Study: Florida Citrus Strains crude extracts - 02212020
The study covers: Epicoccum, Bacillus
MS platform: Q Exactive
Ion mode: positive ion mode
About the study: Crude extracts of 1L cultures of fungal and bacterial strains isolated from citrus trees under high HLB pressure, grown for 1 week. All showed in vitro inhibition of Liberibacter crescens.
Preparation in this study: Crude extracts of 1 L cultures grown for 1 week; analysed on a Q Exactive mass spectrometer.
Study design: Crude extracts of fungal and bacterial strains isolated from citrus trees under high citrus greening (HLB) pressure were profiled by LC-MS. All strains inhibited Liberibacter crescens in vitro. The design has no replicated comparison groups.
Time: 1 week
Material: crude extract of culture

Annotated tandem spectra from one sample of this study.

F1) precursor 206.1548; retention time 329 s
105.0707;999 C8H9+
122.0971;773 C8H12N+
206.1547;297 precursor
85.0657;67 C5H9O+
ID: Likely formula C13H19NO ([M+H]+, ion C13H20NO+).
Chance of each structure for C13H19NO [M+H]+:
- N-(2-phenylethyl)pentanamide, CCCCC(=O)NCCc1ccccc1 (0.19)
- 3-methyl-n-(2-phenylethyl)butanamide, CC(C)CC(=O)NCCc1ccccc1 (0.19)
- 2-Methylbutyric acid 2-phenylethylamide, CCC(C)C(=O)NCCc1ccccc1 (0.03)
- other (0.59)

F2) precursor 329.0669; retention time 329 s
283.0609;999 C16H11O5+
296.0324;200
311.0559;193 C17H11O6+
197.0604;181 C13H9O2+
255.0659;97 C15H11O4+
169.0654;87 C12H9O+
253.0503;43 C15H9O4+
227.0709;42 C14H11O3+
ID: Likely formula C17H12O7 ([M+H]+, ion C17H13O7+).

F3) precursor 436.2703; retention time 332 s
131.0861;999 C10H11+
365.2125;933 C24H29O3+
91.0551;865 C7H7+
383.2230;842 C24H31O4+
105.0707;808 C8H9+
117.0706;797 C9H9+
81.0708;794 C6H9+
79.0552;789 C6H7+
93.0707;740 C7H9+
107.0863;704 C8H11+
129.0705;683 C10H9+
143.0861;527 C11H11+
155.0860;521 C12H11+
107.0499;499 C7H7O+
169.1017;484 C13H13+
119.0862;479 C9H11+
95.0864;460 C7H11+
145.1017;456 C11H13+
157.1018;428 C12H13+
121.0654;428 C8H9O+
133.1017;417 C10H13+
145.0653;401 C10H9O+
181.1017;384 C14H13+
95.0500;376 C6H7O+
133.0654;370 C9H9O+
149.0966;323 C10H13O+
183.1174;313 C14H15+
195.1177;306 C15H15+
ID: Likely formula C24H34O6 ([M+NH4]+, ion C24H38NO6+).
Chance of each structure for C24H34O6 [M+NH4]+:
- Bamemacrolactin E, CC1CCCC=CC=CC(O)CC(O)C(O)C=CC=CC(O)CC=CC=CC(=O)O1 (0.17)
- Macrolactin X, CC1CCCC(O)C=CC2OC2CC(O)CC=CC=CC(O)CC=CC=CC(=O)O1 (0.04)
- other (0.79)

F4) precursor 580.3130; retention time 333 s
383.2229;999 C24H31O4+
107.0863;623 C8H11+
105.0707;548 C8H9+
131.0861;522 C10H11+
91.0550;455 C7H7+
365.2125;446
79.0551;442 C6H7+
347.2016;426
133.1017;424 C10H13+
93.0707;359 C7H9+
117.0705;320 C9H9+
81.0708;311 C6H9+
149.0967;308 C10H13O+
159.0811;288 C11H11O+
129.0705;277 C10H9+
173.0968;271 C12H13O+
107.0499;241 C7H7O+
155.0860;235 C12H11+
143.0861;224 C11H11+
133.0653;221 C9H9O+
119.0862;219 C9H11+
147.1173;218 C11H15+
157.0654;218 C11H9O+
157.1018;214 C12H13+
145.1017;209 C11H13+
169.1017;205 C13H13+
121.1019;189 C9H13+
195.1175;189 C15H15+
ID: Composition C30H46NO10+; not identified further.

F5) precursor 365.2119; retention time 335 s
129.0705;999 C10H9+
155.0861;885 C12H11+
105.0706;852 C8H9+
91.0551;848 C7H7+
131.0862;791 C10H11+
95.0864;787 C7H11+
93.0707;739 C7H9+
79.0551;723 C6H7+
211.1489;715 C16H19+
117.0705;665 C9H9+
169.1017;636 C13H13+
143.0861;624 C11H11+
81.0708;610 C6H9+
347.2009;540 C24H27O2+
183.1174;458 C14H15+
157.1018;443 C12H13+
181.1017;433 C14H13+
145.1017;433 C11H13+
121.0655;431 C8H9O+
141.0704;428 C11H9+
167.0861;421 C13H11+
107.0863;413 C8H11+
119.0862;408 C9H11+
133.1018;407 C10H13+
107.0499;405 C7H7O+
145.0654;364 C10H9O+
185.1332;361 C14H17+
95.0500;358 C6H7O+
ID: Composition C24H29O3+; not identified further. Possibly formed in the source. Co-elutes with F3, which gives this ion as a fragment: possibly formed in the source.

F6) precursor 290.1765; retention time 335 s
159.0811;999 C11H11O+
158.0971;490 C11H12N+
131.0862;177 C10H11+
272.1653;150 C17H22NO2+
176.1076;98 C11H14NO+
290.1750;95 precursor
174.0919;60 C11H12NO+
91.0551;50 C7H7+
141.0705;43 C11H9+
ID: Composition C17H24NO3+; not identified further.

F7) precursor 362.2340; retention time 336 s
86.0610;999 C4H8NO+
230.1547;134 C15H20NO+
147.0810;120 C10H11O+
213.1282;83 C15H17O+
173.0968;78 C12H13O+
231.1389;76 C15H19O2+
143.0861;62 C11H11+
171.1176;62 C13H15+
145.1018;42 C11H13+
ID: Likely formula C21H31NO4 ([M+H]+, ion C21H32NO4+).

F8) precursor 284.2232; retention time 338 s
170.1546;999 C10H20NO+
284.2230;476 precursor
152.1439;239 C10H18N+
266.2123;233 C16H28NO2+
140.1075;115 C8H14NO+
81.0708;103 C6H9+
135.1174;90 C10H15+
153.1280;84 C10H17O+
132.1025;62 C6H14NO2+
196.1340;44 C11H18NO2+
97.0656;41 C6H9O+
ID: Composition C16H30NO3+; not identified further.
Chance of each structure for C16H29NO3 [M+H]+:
- CCC(C)C(O)C(=O)NC1C2CCC(C)(C1O)C2(C)C (0.17)
- other (0.83)

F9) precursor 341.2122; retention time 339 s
81.0708;999 C6H9+
105.0706;983 C8H9+
171.1175;947 C13H15+
323.2014;888 C22H27O2+
95.0864;828 C7H11+
169.1018;783 C13H13+
131.0862;778 C10H11+
129.0705;739 C10H9+
91.0551;698 C7H7+
145.1017;662 C11H13+
79.0552;662 C6H7+
93.0707;660 C7H9+
155.0862;637 C12H11+
212.1567;629
211.1489;614 C16H19+
107.0863;586 C8H11+
119.0862;574 C9H11+
183.1174;564 C14H15+
143.0861;561 C11H11+
117.0706;553 C9H9+
157.1018;526 C12H13+
133.1018;468 C10H13+
121.1019;458 C9H13+
147.1174;438 C11H15+
123.0811;422 C8H11O+
181.1019;409 C14H13+
197.1333;398 C15H17+
195.1177;378 C15H15+
ID: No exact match. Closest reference: Iloprost, CC#CCC(C)C(O)C=CC1C(O)CC2CC(=CCCCC(=O)O)CC21 ([M+H-H2O]+ 343.2268), shifted by -2.0157 (-H2). Ion formula C22H29O3+. The link is tentative.

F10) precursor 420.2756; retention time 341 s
349.2175;999 C24H29O2+
117.0706;790 C9H9+
105.0706;722 C8H9+
181.1019;715 C14H13+
131.0862;708 C10H11+
93.0708;704 C7H9+
91.0551;670 C7H7+
169.1019;668 C13H13+
129.0705;658 C10H9+
367.2279;658 C24H31O3+
143.0862;648 C11H11+
81.0708;604 C6H9+
79.0552;603 C6H7+
155.0862;594 C12H11+
95.0864;568 C7H11+
157.1018;562 C12H13+
167.0862;543 C13H11+
145.1019;535 C11H13+
119.0862;505 C9H11+
141.0706;500 C11H9+
195.1174;467 C15H15+
199.1489;456 C15H19+
197.1334;453 C15H17+
183.1176;450 C14H15+
237.1647;404
209.1334;400 C16H17+
133.0653;391 C9H9O+
121.1019;378 C9H13+
ID: Composition C24H38NO5+; not identified further.

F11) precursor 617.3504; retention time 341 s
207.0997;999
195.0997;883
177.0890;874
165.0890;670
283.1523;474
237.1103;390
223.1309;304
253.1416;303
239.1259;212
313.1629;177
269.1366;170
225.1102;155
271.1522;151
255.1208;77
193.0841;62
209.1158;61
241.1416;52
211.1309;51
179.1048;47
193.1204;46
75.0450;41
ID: No annotation.

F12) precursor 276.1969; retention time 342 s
234.1861;999 C15H24NO+
276.1967;177 precursor
233.1909;129 C16H25O+
177.1281;105 C12H17O+
161.0967;101 C11H13O+
217.1594;45 C15H21O+
ID: Composition C17H26NO2+; not identified further.
